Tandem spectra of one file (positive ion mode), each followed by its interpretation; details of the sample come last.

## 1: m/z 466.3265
155.0097|3
294.3141|100 C20H40N+
312.3247|35 C20H42NO+
392.2906|10 C20H43NO4P+
448.3167|12 C23H47NO5P+
466.3272|10 C23H49NO6P+ (precursor)
Ion C23H49NO6P+, likely [M+H]+ of C23H48NO6P; structure open. Class: Glycerophospholipids. Observed at 23.3 min.

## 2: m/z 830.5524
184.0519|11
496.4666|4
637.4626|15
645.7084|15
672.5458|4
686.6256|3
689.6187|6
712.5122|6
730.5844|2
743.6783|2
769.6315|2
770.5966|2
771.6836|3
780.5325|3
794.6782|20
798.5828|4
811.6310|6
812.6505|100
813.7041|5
Unassigned. Observed at 23.4 min.

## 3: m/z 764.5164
93.0697|6 C7H9+
95.0851|8 C7H11+
105.0694|5 C8H9+
107.0852|5 C8H11+
109.1008|6 C8H13+
117.0694|5 C9H9+
119.0849|5 C9H11+
121.1008|6 C9H13+
131.0850|9 C10H11+
133.1002|5 C10H13+
135.1164|6 C10H15+
145.1004|6 C11H13+
173.1320|5 C13H17+
184.0723|100 C5H15NO4P+
201.1623|9 C15H21+
243.2099|5 C18H27+
267.2090|5 C20H27+
285.2189|5 C20H29O+
339.2879|37 C21H39O3+
341.2453|7
393.2984|5 C24H41O4+
623.5009|24 C41H67O4+
Ion formula C43H75NO8P+; adduct and structure open. Class: Glycerophospholipids. Observed at 35.2 min.

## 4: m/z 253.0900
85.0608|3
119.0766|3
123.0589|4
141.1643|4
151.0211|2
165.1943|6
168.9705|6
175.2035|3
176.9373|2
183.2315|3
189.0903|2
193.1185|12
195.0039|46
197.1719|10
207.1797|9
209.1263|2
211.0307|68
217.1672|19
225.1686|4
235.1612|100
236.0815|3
Not annotated. Observed at 38.7 min.

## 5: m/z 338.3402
95.0853|14 C7H11+
97.1009|20 C7H13+
100.0754|8 C5H10NO+
109.1008|13 C8H13+
111.0800|7 C7H11O+
111.1164|15 C8H15+
114.0909|14 C6H12NO+
121.1007|11 C9H13+
123.1163|9 C9H15+
125.0956|7 C8H13O+
128.1064|12 C7H14NO+
135.1162|15 C10H15+
139.1112|6 C9H15O+
142.1220|8 C8H16NO+
149.1318|14 C11H17+
156.1375|7 C9H18NO+
163.1474|9 C12H19+
170.1532|6 C10H20NO+
177.1628|7 C13H21+
303.3033|40 C22H39+
321.3138|39 C22H41O+
338.3401|100 C22H44NO+ (precursor)
Ion C22H44NO+, likely [M+H]+ of C22H43NO; structure open. Class: Fatty Acyls. Observed at 31.7 min.

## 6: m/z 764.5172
91.0539|8 C7H7+
93.0695|14 C7H9+
95.0852|16 C7H11+
105.0693|9 C8H9+
107.0851|9 C8H11+
109.1007|9 C8H13+
117.0694|11 C9H9+
119.0849|11 C9H11+
121.1006|14 C9H13+
131.0850|19 C10H11+
135.1160|11 C10H15+
145.1004|13 C11H13+
159.1161|9 C12H15+
184.0722|100 C5H15NO4P+
201.1622|18 C15H21+
243.2087|8 C18H27+
265.2514|10 C18H33O+
267.2088|11 C20H27+
285.2194|10 C20H29O+
339.2877|77 C21H39O3+
341.2459|12 C23H33O2+
623.4994|40
Ion formula C43H75NO8P+; adduct and structure open. Class: Glycerophospholipids. Observed at 34.0 min.

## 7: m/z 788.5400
184.0722|100 C5H15NO4P+
185.0764|3
339.2880|6 C21H39O3+
365.2458|4
603.5311|14 C39H71O4+
647.5005|11 C36H72O7P+
Ion C42H79NO10P+, likely [M+H]+ of C42H78NO10P; structure open. Class: Glycerophospholipids. Observed at 33.6 min.

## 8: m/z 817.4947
176.9914|4 C3H7NaO5P+
184.0723|11 C9H12O4+•
195.0017|100 C3H9NaO6P+
623.5004|15
645.4814|32
663.4926|3
817.4926|2 C44H75NaO10P+ (precursor)
Best ion formula, uncertain: C44H75NaO10P+. Observed at 36.3 min.

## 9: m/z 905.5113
95.0852|2
203.0515|3
265.0071|5 C6H11NaO8P+
283.0175|100 C6H13NaO9P+
415.2202|3
623.4998|14
645.4810|18
663.4906|3
Lipid PI 38:6 (C47H79O13P, [M+Na]+); chains and positions are not fixed. Observed at 35.6 min.

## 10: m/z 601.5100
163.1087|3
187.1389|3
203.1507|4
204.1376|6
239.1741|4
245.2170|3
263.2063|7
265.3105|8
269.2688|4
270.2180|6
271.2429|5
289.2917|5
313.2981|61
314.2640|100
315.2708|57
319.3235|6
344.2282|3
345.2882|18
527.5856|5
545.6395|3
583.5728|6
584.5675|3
No annotation. Observed at 38.7 min.

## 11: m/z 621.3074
147.1161|3 C11H15+
159.0796|4 C11H11O+
193.0403|3
213.1626|4 C16H21+
215.1418|11 C15H19O+
223.0506|15 C11H12O3P+
241.1937|2 C18H25+
243.1728|4 C17H23O+
244.9960|3 C5H11O7P2+
271.2043|20 C19H27O+
279.1131|22 C15H20O3P+
295.1075|2 C15H20O4P+
297.1236|2 C15H22O4P+
321.0275|2 C11H15O7P2+
335.1752|13 C19H28O3P+
377.0894|4 C15H23O7P2+
397.0581|3 C17H19O7P2+
433.1516|28 C19H31O7P2+
453.1202|17 C21H27O7P2+
509.1824|36 C25H35O7P2+
565.2503|4
621.3073|100 C33H51O7P2+ (precursor)
Ion C33H51O7P2+, likely [M+H]+ of C33H50O7P2; structure open. Class: Benzene and substituted derivatives. Observed at 31.2 min.
Candidates for C33H50O7P2 [M+H]+, with the chance of each: CC(C)(C)c1ccc(OP2OCC3(CO2)COP(=O)(Oc2ccc(C(C)(C)C)cc2C(C)(C)C)OC3)c(C(C)(C)C)c1 0.30; CC(C)(C)c1ccc(OP2(=O)OCC3(CO2)COP(=O)(c2ccc(C(C)(C)C)cc2C(C)(C)C)OC3)c(C(C)(C)C)c1 (in silico) 0.04; other 0.66

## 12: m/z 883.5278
119.0279|5
121.1027|8
184.0724|27 C9H12O4+•
185.1308|10 C14H17+
199.1460|7
205.0613|5 C8H14O4P+
213.1604|14
269.2257|20 C20H29+
283.2392|7
293.2243|37
311.2354|67 C22H31O+
312.8146|7
313.2718|100 C19H37O3+
351.1612|6
367.2603|92
368.4098|6
385.2709|12
458.2634|6
623.4988|63
641.5060|9
796.4896|21
824.8270|6
Lipid PI 38:6 (C47H79O13P, [M+H]+); chains and positions are not fixed. Observed at 34.9 min.

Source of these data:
Organism: Mus musculus
Mass spectrometer: LTQ Orbitrap Velos
Sample metadata: time: 1 days; method: lipidomics LC-MS/MS positive mode, LTQ Orbitrap Velos; material: lung
Dataset: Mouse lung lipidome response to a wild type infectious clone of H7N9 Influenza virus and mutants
